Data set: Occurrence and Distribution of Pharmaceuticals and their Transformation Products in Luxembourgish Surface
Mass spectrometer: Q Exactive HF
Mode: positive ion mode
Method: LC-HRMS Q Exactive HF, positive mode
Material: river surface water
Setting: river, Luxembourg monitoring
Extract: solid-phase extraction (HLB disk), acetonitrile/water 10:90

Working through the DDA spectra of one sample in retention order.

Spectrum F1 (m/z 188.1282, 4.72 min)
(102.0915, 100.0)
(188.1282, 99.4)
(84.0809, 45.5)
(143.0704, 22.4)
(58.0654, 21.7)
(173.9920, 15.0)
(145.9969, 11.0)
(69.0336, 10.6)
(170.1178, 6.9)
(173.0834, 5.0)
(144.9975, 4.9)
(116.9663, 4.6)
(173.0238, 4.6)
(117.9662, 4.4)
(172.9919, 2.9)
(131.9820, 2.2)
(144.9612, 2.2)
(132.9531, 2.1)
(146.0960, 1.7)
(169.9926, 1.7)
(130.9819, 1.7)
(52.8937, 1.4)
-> Likely formula C9H17NO3 ([M+H]+, ion C9H18NO3+).
Assigned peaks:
m/z 58.0654 C3H8N+
m/z 69.0336 C4H5O+
m/z 84.0809 C5H10N+
m/z 102.0915 C5H12NO+
m/z 143.0704 C7H11O3+
m/z 170.1178 C9H16NO2+
m/z 188.1282 C9H18NO3+ (precursor)

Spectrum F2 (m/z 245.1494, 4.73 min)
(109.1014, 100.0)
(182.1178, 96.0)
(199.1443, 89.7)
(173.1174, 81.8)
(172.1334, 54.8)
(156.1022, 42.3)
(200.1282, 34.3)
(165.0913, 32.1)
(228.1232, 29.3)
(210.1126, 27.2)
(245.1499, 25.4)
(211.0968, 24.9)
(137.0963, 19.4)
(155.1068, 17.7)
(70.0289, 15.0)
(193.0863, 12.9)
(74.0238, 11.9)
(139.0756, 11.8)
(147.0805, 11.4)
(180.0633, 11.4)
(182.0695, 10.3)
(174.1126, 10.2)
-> Likely formula C11H20N2O4 ([M+H]+, ion C11H21N2O4+). Class: Carboxylic acids and derivatives.
Assigned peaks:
m/z 70.0289 C3H4NO+
m/z 74.0238 C2H4NO2+
m/z 109.1014 C8H13+
m/z 137.0963 C9H13O+
m/z 139.0756 C8H11O2+
m/z 147.0805 C10H11O+
m/z 155.1068 C9H15O2+
m/z 156.1022 C8H14NO2+
m/z 165.0913 C10H13O2+
m/z 172.1334 C9H18NO2+
m/z 173.1174 C9H17O3+
m/z 174.1126 C8H16NO3+
m/z 182.1178 C10H16NO2+
m/z 199.1443 C10H19N2O2+
m/z 200.1282 C10H18NO3+
m/z 210.1126 C11H16NO3+
m/z 228.1232 C11H18NO4+
m/z 245.1499 C11H21N2O4+ (precursor)

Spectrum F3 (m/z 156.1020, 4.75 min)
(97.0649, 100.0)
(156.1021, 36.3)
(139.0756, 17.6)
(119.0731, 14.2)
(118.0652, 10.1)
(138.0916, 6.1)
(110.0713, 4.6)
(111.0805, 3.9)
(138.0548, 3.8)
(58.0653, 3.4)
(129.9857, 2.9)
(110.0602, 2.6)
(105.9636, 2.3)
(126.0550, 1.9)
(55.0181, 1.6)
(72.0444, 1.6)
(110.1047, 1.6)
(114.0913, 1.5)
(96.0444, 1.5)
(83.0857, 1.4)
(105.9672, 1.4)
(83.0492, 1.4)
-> Ion formula C8H14NO2+; adduct and structure open. Co-elutes with F2, which gives this ion as a fragment: possibly formed in the source.
Assigned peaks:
m/z 97.0649 C6H9O+
m/z 119.0731 C8H9N+•
m/z 138.0916 C8H12NO+
m/z 139.0756 C8H11O2+
m/z 156.1021 C8H14NO2+ (precursor)

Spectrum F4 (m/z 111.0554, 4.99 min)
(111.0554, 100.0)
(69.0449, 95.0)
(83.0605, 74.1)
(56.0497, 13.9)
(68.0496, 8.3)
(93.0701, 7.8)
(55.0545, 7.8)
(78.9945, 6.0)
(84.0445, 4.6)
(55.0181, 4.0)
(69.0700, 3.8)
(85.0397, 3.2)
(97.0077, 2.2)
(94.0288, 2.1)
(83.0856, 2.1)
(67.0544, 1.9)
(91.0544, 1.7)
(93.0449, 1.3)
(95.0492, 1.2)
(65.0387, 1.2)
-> Ion formula C5H7N2O+; adduct and structure open.
Assigned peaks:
m/z 55.0181 C3H3O+
m/z 55.0545 C4H7+
m/z 56.0497 C3H6N+
m/z 68.0496 C4H6N+
m/z 69.0449 C3H5N2+
m/z 83.0605 C4H7N2+
m/z 84.0445 C4H6NO+
m/z 111.0554 C5H7N2O+ (precursor)

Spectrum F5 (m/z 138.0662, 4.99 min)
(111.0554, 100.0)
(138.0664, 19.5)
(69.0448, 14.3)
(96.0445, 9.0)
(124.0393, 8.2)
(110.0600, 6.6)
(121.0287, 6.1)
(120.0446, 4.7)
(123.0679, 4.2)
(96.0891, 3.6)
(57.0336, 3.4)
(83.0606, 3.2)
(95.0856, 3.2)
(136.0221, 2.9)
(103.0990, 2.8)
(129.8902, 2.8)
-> Ion formula C6H8N3O+; adduct and structure open.
Assigned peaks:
m/z 69.0448 C3H5N2+
m/z 96.0445 C5H6NO+
m/z 111.0554 C5H7N2O+
m/z 138.0664 C6H8N3O+ (precursor)

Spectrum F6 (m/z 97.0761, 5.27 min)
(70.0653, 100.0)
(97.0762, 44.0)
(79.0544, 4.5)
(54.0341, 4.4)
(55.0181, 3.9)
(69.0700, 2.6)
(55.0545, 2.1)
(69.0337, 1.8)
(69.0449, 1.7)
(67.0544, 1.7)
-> Likely formula C5H8N2 ([M+H]+, ion C5H9N2+).
Assigned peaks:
m/z 54.0341 C3H4N+
m/z 70.0653 C4H8N+
m/z 97.0762 C5H9N2+ (precursor)
Ranked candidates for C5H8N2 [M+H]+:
pyrrolidine-2-carbonitrile, N#CC1CCCN1 30%
other 70%

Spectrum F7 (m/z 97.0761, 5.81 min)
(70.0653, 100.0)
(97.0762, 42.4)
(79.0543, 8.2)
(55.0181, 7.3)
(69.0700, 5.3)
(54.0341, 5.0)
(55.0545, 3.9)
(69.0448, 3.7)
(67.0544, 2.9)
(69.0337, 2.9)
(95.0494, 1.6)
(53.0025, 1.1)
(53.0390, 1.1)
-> Likely formula C5H8N2 ([M+H]+, ion C5H9N2+).
Assigned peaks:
m/z 54.0341 C3H4N+
m/z 70.0653 C4H8N+
m/z 97.0762 C5H9N2+ (precursor)
Ranked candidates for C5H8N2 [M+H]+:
pyrrolidine-2-carbonitrile, N#CC1CCCN1 30%
other 70%

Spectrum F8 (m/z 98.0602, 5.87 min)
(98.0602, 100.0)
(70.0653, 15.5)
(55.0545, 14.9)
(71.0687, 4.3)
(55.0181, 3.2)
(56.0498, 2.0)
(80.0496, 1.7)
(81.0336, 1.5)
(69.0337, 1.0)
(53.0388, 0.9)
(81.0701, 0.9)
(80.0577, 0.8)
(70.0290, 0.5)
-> Ion formula C5H8NO+; adduct and structure open.
Assigned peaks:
m/z 53.0388 C4H5+
m/z 55.0181 C3H3O+
m/z 55.0545 C4H7+
m/z 56.0498 C3H6N+
m/z 69.0337 C4H5O+
m/z 70.0653 C4H8N+
m/z 80.0496 C5H6N+
m/z 81.0336 C5H5O+
m/z 98.0602 C5H8NO+ (precursor)

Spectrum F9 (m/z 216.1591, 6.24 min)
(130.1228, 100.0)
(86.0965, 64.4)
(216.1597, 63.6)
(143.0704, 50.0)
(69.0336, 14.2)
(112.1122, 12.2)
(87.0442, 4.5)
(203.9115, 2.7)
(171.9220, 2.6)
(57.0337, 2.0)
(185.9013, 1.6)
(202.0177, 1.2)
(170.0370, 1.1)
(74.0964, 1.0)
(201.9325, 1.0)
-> Likely formula C11H21NO3 ([M+H]+, ion C11H22NO3+).
Assigned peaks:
m/z 69.0336 C4H5O+
m/z 86.0965 C5H12N+
m/z 87.0442 C4H7O2+
m/z 112.1122 C7H14N+
m/z 130.1228 C7H16NO+
m/z 143.0704 C7H11O3+
m/z 216.1597 C11H22NO3+ (precursor)
Ranked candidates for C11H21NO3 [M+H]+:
[3-(butylamino)-2-hydroxypropyl] 2-methylprop-2-enoate, C=C(C)C(=O)OCC(O)CNCCCC 9%
[3-(diethylamino)-2-hydroxypropyl] 2-methylprop-2-enoate, C=C(C)C(=O)OCC(O)CN(CC)CC 4%
other 87%

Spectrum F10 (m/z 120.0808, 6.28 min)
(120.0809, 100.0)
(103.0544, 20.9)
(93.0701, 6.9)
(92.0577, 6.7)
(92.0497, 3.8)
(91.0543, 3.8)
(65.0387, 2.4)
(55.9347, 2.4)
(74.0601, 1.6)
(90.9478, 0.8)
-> Ion formula C8H10N+; adduct and structure open. Class: Organonitrogen compounds. May be an in-source fragment.
Assigned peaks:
m/z 65.0387 C5H5+
m/z 91.0543 C7H7+
m/z 92.0497 C6H6N+
m/z 93.0701 C7H9+
m/z 103.0544 C8H7+
m/z 120.0809 C8H10N+ (precursor)

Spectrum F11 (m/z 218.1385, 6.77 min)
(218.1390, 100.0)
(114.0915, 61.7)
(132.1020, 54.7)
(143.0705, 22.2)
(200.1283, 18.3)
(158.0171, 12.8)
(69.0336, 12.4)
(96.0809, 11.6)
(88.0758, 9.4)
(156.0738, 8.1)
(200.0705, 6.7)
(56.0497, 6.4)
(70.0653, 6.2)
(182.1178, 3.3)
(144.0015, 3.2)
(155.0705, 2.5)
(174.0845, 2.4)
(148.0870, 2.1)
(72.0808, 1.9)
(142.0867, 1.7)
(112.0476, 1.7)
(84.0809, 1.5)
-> Ion formula C10H20NO4+; adduct and structure open.
Assigned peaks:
m/z 56.0497 C3H6N+
m/z 69.0336 C4H5O+
m/z 70.0653 C4H8N+
m/z 88.0758 C4H10NO+
m/z 96.0809 C6H10N+
m/z 114.0915 C6H12NO+
m/z 132.1020 C6H14NO2+
m/z 143.0705 C7H11O3+
m/z 155.0705 C8H11O3+
m/z 182.1178 C10H16NO2+
m/z 200.1283 C10H18NO3+
m/z 218.1390 C10H20NO4+ (precursor)

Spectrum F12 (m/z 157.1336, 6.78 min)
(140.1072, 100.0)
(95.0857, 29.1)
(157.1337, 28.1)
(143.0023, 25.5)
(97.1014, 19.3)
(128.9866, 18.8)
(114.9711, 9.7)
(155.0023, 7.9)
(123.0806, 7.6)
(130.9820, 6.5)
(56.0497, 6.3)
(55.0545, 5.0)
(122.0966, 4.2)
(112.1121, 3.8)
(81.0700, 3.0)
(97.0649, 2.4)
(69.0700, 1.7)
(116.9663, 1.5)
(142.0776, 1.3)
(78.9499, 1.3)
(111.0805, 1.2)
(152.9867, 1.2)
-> Likely formula C8H16N2O ([M+H]+, ion C8H17N2O+).
Assigned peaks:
m/z 55.0545 C4H7+
m/z 56.0497 C3H6N+
m/z 95.0857 C7H11+
m/z 97.1014 C7H13+
m/z 122.0966 C8H12N+
m/z 140.1072 C8H14NO+
m/z 157.1337 C8H17N2O+ (precursor)

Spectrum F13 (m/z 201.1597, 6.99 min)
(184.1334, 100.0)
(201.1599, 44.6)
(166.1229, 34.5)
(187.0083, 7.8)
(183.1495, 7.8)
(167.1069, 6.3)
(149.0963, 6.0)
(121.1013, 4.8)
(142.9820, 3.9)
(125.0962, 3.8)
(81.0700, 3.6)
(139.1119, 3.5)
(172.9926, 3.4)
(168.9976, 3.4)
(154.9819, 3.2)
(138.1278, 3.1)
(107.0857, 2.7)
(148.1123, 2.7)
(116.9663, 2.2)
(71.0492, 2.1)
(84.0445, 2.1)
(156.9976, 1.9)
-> Ion formula C10H21N2O2+; adduct and structure open.
Assigned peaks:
m/z 121.1013 C9H13+
m/z 166.1229 C10H16NO+
m/z 183.1495 C10H19N2O+
m/z 184.1334 C10H18NO2+
m/z 201.1599 C10H21N2O2+ (precursor)

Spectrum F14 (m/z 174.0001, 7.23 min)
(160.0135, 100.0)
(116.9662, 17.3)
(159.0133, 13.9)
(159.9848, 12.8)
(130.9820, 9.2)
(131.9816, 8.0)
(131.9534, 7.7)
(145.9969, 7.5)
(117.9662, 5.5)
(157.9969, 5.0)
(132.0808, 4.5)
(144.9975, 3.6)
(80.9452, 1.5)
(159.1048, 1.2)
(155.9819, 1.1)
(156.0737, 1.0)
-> Unassigned.

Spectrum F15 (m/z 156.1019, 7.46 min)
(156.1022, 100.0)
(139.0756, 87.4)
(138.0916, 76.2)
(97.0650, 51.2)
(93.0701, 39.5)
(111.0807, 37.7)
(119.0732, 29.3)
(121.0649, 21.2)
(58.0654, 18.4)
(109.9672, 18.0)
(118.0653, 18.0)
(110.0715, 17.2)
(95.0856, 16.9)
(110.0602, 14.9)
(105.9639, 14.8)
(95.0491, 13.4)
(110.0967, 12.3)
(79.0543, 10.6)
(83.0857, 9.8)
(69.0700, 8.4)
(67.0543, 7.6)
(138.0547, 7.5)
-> Ion formula C8H14NO2+; adduct and structure open.
Assigned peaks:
m/z 58.0654 C3H8N+
m/z 67.0543 C5H7+
m/z 69.0700 C5H9+
m/z 79.0543 C6H7+
m/z 83.0857 C6H11+
m/z 93.0701 C7H9+
m/z 95.0491 C6H7O+
m/z 95.0856 C7H11+
m/z 97.0650 C6H9O+
m/z 110.0602 C6H8NO+
m/z 110.0967 C7H12N+
m/z 111.0807 C7H11O+
m/z 119.0732 C8H9N+•
m/z 121.0649 C8H9O+
m/z 138.0916 C8H12NO+
m/z 139.0756 C8H11O2+
m/z 156.1022 C8H14NO2+ (precursor)

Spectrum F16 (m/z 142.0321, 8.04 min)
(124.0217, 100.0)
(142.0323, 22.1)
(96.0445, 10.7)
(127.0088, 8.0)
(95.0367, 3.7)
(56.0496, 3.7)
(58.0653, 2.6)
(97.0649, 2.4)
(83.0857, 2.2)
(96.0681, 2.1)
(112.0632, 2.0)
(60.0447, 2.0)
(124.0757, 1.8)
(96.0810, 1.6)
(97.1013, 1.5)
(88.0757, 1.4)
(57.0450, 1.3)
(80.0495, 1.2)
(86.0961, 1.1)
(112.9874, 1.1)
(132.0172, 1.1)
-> Ion formula C6H8NOS+; adduct and structure open.
Assigned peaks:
m/z 96.0445 C5H6NO+
m/z 124.0217 C6H6NS+
m/z 142.0323 C6H8NOS+ (precursor)

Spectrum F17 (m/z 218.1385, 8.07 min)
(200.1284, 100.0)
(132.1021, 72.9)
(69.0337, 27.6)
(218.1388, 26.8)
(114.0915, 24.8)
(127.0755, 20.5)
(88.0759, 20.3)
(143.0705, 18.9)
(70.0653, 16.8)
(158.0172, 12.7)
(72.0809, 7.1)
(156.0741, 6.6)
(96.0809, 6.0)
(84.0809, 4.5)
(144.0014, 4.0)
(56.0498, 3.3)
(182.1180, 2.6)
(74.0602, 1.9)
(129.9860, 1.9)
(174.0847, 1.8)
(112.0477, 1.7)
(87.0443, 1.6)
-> Ion formula C10H20NO4+; adduct and structure open.
Assigned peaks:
m/z 69.0337 C4H5O+
m/z 70.0653 C4H8N+
m/z 72.0809 C4H10N+
m/z 84.0809 C5H10N+
m/z 88.0759 C4H10NO+
m/z 96.0809 C6H10N+
m/z 114.0915 C6H12NO+
m/z 127.0755 C7H11O2+
m/z 132.1021 C6H14NO2+
m/z 143.0705 C7H11O3+
m/z 200.1284 C10H18NO3+
m/z 218.1388 C10H20NO4+ (precursor)

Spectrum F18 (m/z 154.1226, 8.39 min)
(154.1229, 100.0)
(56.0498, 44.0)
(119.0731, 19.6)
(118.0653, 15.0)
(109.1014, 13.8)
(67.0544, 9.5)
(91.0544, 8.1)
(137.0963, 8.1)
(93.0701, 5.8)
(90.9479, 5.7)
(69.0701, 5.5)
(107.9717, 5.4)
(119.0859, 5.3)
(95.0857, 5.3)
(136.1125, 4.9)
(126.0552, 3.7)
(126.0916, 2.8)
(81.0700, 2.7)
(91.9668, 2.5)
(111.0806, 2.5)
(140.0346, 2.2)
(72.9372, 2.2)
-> Ion formula C9H16NO+; adduct and structure open.
Assigned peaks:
m/z 56.0498 C3H6N+
m/z 67.0544 C5H7+
m/z 69.0701 C5H9+
m/z 81.0700 C6H9+
m/z 91.0544 C7H7+
m/z 93.0701 C7H9+
m/z 95.0857 C7H11+
m/z 109.1014 C8H13+
m/z 111.0806 C7H11O+
m/z 119.0859 C9H11+
m/z 126.0916 C7H12NO+
m/z 136.1125 C9H14N+
m/z 137.0963 C9H13O+
m/z 154.1229 C9H16NO+ (precursor)

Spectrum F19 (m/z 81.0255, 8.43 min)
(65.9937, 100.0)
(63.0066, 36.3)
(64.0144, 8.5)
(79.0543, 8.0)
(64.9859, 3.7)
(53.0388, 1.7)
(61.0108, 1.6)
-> Unassigned.

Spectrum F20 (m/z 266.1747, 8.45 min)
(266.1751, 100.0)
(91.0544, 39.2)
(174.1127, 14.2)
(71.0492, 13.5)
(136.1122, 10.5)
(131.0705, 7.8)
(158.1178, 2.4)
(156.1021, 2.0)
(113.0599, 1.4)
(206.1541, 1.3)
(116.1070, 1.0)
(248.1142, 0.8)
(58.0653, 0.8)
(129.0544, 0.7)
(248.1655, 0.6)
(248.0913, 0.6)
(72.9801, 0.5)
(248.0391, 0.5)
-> Ion formula C15H24NO3+; adduct and structure open.
Assigned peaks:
m/z 71.0492 C4H7O+
m/z 91.0544 C7H7+
m/z 131.0705 C6H11O3+
m/z 136.1122 C9H14N+
m/z 156.1021 C8H14NO2+
m/z 158.1178 C8H16NO2+
m/z 174.1127 C8H16NO3+
m/z 266.1751 C15H24NO3+ (precursor)
